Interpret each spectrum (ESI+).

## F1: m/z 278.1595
(214.1434,10000) C11H20NO3+,(145.0738,3130),(242.1363,2479),(260.1519,1560) C12H22NO5+,(156.1032,1425) C8H14NO2+,(140.1065,1185) C8H14NO+,(128.1080,1112) C7H14NO+,(196.1295,1107),(121.0646,920) C8H9O+,(215.1445,650)
Result: Likely formula C12H23NO6 ([M+H]+, ion C12H24NO6+). tR 31 s.

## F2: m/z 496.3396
(184.0731,10000) C5H15NO4P+,(104.1074,2421) C5H14NO+,(496.3398,1774) C24H51NO7P+ (precursor),(124.9998,654) C2H6O4P+,(185.0762,622),(86.0973,496) C5H12N+,(313.2734,446) C19H37O3+,(478.3290,397),(258.1100,290),(105.1106,159)
Result: Composition C24H51NO7P+; not identified further. Class: Glycerophospholipids. tR 392 s.

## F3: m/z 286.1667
(172.0618,10000) C7H10NO4+,(144.0670,4888) C6H10NO3+,(126.0557,1332) C6H8NO2+,(128.0721,1305) C6H10NO2+,(173.0642,989),(240.1596,817) C13H22NO3+,(154.0523,782) C7H8NO3+,(142.0888,578) C7H12NO2+,(121.0653,415) C8H9O+,(145.0694,411)
Result: Likely formula C14H23NO5 ([M+H]+, ion C14H24NO5+). tR 165 s.

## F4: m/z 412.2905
(337.2572,10000) C24H33O+,(319.2465,6875) C24H31+,(412.2909,6519) C26H38NO3+ (precursor),(209.1354,6172) C16H17+,(213.1662,5947) C16H21+,(227.1456,5854) C16H19O+,(149.0623,5405) C9H9O2+,(338.2607,5205),(199.1509,5127) C15H19+,(158.0836,4336) C7H12NO3+
Result: Composition C26H38NO3+; not identified further. Class: Steroids and steroid derivatives. May be an in-source fragment. tR 288 s.

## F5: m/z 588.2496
(262.1278,10000) C11H20NO6+,(424.1803,2788) C17H30NO11+,(216.1229,1693) C10H18NO4+,(244.1173,1616) C11H18NO5+,(263.1317,1061),(130.0872,593) C6H12NO2+,(570.2372,593) C23H40NO15+,(234.1329,589) C10H20NO5+,(226.1074,495) C11H16NO4+,(118.0865,452) C5H12NO2+
Result: Likely formula C23H41NO16 ([M+H]+, ion C23H42NO16+). tR 26 s.

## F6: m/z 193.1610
(135.1183,10000) C10H15+,(107.0873,7139) C8H11+,(91.0562,5410) C7H7+,(133.1018,3511) C10H13+,(93.0711,3491) C7H9+,(119.0872,2893) C9H11+,(105.0470,1924),(105.0717,1830) C8H9+,(136.0785,1523),(94.0671,1105)
Result: Composition C13H21O+; not identified further. tR 265 s.

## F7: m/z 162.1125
(162.1121,10000) C7H16NO3+ (precursor),(102.0919,7920) C5H12NO+,(103.0400,5757) C4H7O3+,(85.0294,4053) C4H5O2+,(60.0845,681),(104.0425,549),(103.0950,473),(120.0801,455),(58.0682,412),(98.9745,398)
Result: Composition C7H16NO3+; not identified further. tR 16 s.

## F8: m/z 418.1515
(151.0397,10000) C8H7O3+,(303.0880,6650) C16H15O6+,(116.0726,1537) C5H10NO2+,(181.0498,1201) C9H9O4+,(123.0443,1030) C7H7O2+,(207.0656,934) C11H11O4+,(165.0565,898) C9H9O3+,(304.0914,836),(139.0389,704) C7H7O3+,(233.0760,695)
Result: Likely formula C21H23NO8 ([M+H]+, ion C21H24NO8+). Class: Flavonoids. tR 144 s.
Possible structures for C21H23NO8 [M+H]+ (probability): 0.17 O=C(O)C1CCCN1Cc1c(O)cc(O)c2c1OC(c1ccc(O)c(O)c1)C(O)C2 (in silico); 0.83 something else

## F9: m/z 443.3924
(149.1320,10000) C11H17+,(147.1185,8731) C11H15+,(133.1021,7920) C10H13+,(409.3528,7892) C29H45O+,(441.3619,7497),(109.1018,7275) C8H13+,(107.0881,6557),(173.1351,6526) C13H17+,(333.1100,5777),(179.0693,5617)
Result: Composition C30H51O2+; not identified further. tR 518 s.

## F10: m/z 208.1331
(121.0651,10000) C8H9O+,(105.0340,8203) C7H5O+,(103.0540,3616) C8H7+,(149.0606,3489) C9H9O2+,(91.0559,1464) C7H7+,(95.0497,1283) C6H7O+,(93.0685,930) C7H9+,(77.0417,869),(122.0674,809),(104.0592,471)
Result: Composition C12H18NO2+; not identified further. tR 32 s.

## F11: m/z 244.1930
(198.1872,10000) C12H24NO+,(142.1239,3071) C8H16NO+,(156.1396,2133) C9H18NO+,(95.0879,1060) C7H11+,(199.1908,859),(180.1757,792) C12H22N+,(86.0978,526) C5H12N+,(138.1275,520) C9H16N+,(202.1351,506),(107.0881,504)
Result: Likely formula C13H25NO3 ([M+H]+, ion C13H26NO3+). Class: Carboxylic acids and derivatives. tR 216 s.

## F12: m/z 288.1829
(128.0717,10000) C6H10NO2+,(146.0828,2817) C6H12NO3+,(174.0765,2664) C7H12NO4+,(82.0679,1808),(121.0655,1317) C8H9O+,(242.1803,1066),(167.0782,912),(110.0617,889) C6H8NO+,(129.0749,889),(88.0413,844) C3H6NO2+
Result: Likely formula C14H25NO5 ([M+H]+, ion C14H26NO5+). Class: Carboxylic acids and derivatives. tR 174 s.

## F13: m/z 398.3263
(85.0292,10000) C4H5O2+,(398.3254,9614) C23H44NO4+ (precursor),(339.2516,2262) C20H35O4+,(105.0344,1332) C7H5O+,(149.0580,1022),(144.1020,979) C7H14NO2+,(95.0860,960) C7H11+,(237.2210,880) C16H29O+,(83.0855,768) C6H11+,(197.0176,706)
Result: Likely formula C23H44NO4 ([M]+, ion C23H44NO4+). Class: Fatty Acyls. tR 400 s.

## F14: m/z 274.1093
(126.0565,10000) C6H8NO2+,(103.0562,8374) C8H7+,(107.0496,4382) C7H7O+,(274.1086,3171) C15H16NO4+ (precursor),(131.0492,2487) C9H7O+,(79.0557,2051) C6H7+,(121.0669,1176) C8H9O+,(145.0522,1121),(105.0366,964),(127.0577,936)
Result: Composition C15H16NO4+; not identified further. tR 183 s.
Possible structures for C15H15NO4 [M+H]+ (probability): 0.14 Cc1c(O)c(=O)ccn1C(Cc1ccccc1)C(=O)O; 0.86 something else

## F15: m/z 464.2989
(209.1351,10000) C16H17+,(337.2576,6147),(412.2899,5781),(199.1503,3936) C15H19+,(333.2285,3625) C17H33O6+,(335.2408,3452),(351.2370,3284) C24H31O2+,(319.2478,3271) C17H35O5+,(158.0843,2974),(161.1364,2778)
Result: Composition C26H42NO6+; not identified further. tR 260 s.
Possible structures for C26H41NO6 [M+H]+ (probability): 0.15 7-oxo-glycodeoxycholate, CC(CCC(=O)NCC(=O)O)C1CCC2C3C(=O)CC4CC(O)CCC4(C)C3CC(O)C12C; 0.85 something else

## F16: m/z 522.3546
(184.0729,10000) C5H15NO4P+,(104.1074,2285) C5H14NO+,(522.3528,1971) C26H53NO7P+ (precursor),(185.0761,727),(125.0002,603) C2H6O4P+,(86.0975,488) C5H12N+,(339.2885,413) C21H39O3+,(504.3441,370),(105.0342,368),(258.1104,308)
Result: Composition C26H53NO7P+; not identified further. Class: Glycerophospholipids. tR 403 s.

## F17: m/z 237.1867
(105.0353,10000) C7H5O+,(163.0763,2988),(151.1128,1172) C10H15O+,(105.0715,1093) C8H9+,(95.0514,1081) C6H7O+,(133.1024,1049) C10H13+,(81.0720,870) C6H9+,(77.0417,523),(109.0657,476) C7H9O+,(123.1184,464) C9H15+
Result: Likely formula C15H24O2 ([M+H]+, ion C15H25O2+). tR 320 s.

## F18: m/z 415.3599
(415.3610,10000) C28H47O2+ (precursor),(175.1130,2214) C12H15O+,(397.3446,2052) C28H45O+,(379.3409,1555) C28H43+,(147.1178,1335) C11H15+,(95.0868,1136) C7H11+,(159.1179,995) C12H15+,(109.1036,948) C8H13+,(133.1016,843) C10H13+,(107.0873,775) C8H11+
Result: Likely formula C28H46O2 ([M+H]+, ion C28H47O2+). tR 550 s.
Possible structures for C28H46O2 [M+H]+ (probability): 0.14 CC(C)C(C)CCC(C)C1CCC2C3C(C=O)=C4CC(O)CCC4(C)C3CCC12C; 0.08 7-Ketocampesterol, CC(C)C(C)CCC(C)C1CCC2C3C(=O)C=C4CC(O)CCC4(C)C3CCC12C; 0.05 CC(CCCC(C)(C)C)C1CCC2C3C(=O)C=C4CC(O)CCC4(C)C3CCC12C; 0.05 CCC(CCCC1CCC2C3C(=O)C=C4CC(O)CCC4(C)C3CCC12C)C(C)C; 0.68 something else

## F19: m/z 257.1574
(105.0358,10000) C7H5O+,(163.0774,4954) C10H11O2+,(215.0260,2849),(197.0150,1901),(162.1144,1479),(179.0034,1228),(85.0308,1053),(106.0387,889),(160.9935,731),(144.1040,670)
Result: Composition C17H21O2+; not identified further. tR 281 s.

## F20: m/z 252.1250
(132.0818,10000) C9H10N+,(105.0704,2563) C8H9+,(206.1184,2166) C12H16NO2+,(133.0852,1865),(105.0344,986) C7H5O+,(117.0589,828),(131.0697,782) C6H11O3+,(178.0869,776) C10H12NO2+,(132.0533,748),(188.1444,646)
Result: Likely formula C13H17NO4 ([M+H]+, ion C13H18NO4+). tR 134 s.
Possible structures for C13H17NO4 [M+H]+ (probability): 0.21 2-[(2-ethoxy-2-oxoethyl)amino]-3-phenylpropanoic acid, CCOC(=O)CNC(Cc1ccccc1)C(=O)O; 0.79 something else

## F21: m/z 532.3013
(478.2693,10000) C26H40NO5S+,(126.0236,4226) C2H8NO3S+,(479.2714,3101),(335.2411,2644),(460.2586,2590) C26H38NO4S+,(307.2458,2383),(253.1983,2079),(197.1343,1276) C15H17+,(213.1667,1259),(224.0615,1098) C7H14NO5S+
Result: Likely formula C26H45NO8S ([M+H]+, ion C26H46NO8S+). Class: Steroids and steroid derivatives. tR 248 s.
Possible structures for C26H45NO8S [M+H]+ (probability): 0.45 CC(CC(O)C(=O)NCCS(=O)(=O)O)C1CCC2C3C(O)CC4CC(O)CCC4(C)C3CC(O)C12C; 0.07 CC(CC(O)C(=O)NCCS(=O)(=O)O)C1CC(O)C2C3C(O)CC4CC(O)CCC4(C)C3CCC12C; 0.48 something else

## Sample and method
Organism: Homo sapiens
Mass spectrometer: maXis
Preparation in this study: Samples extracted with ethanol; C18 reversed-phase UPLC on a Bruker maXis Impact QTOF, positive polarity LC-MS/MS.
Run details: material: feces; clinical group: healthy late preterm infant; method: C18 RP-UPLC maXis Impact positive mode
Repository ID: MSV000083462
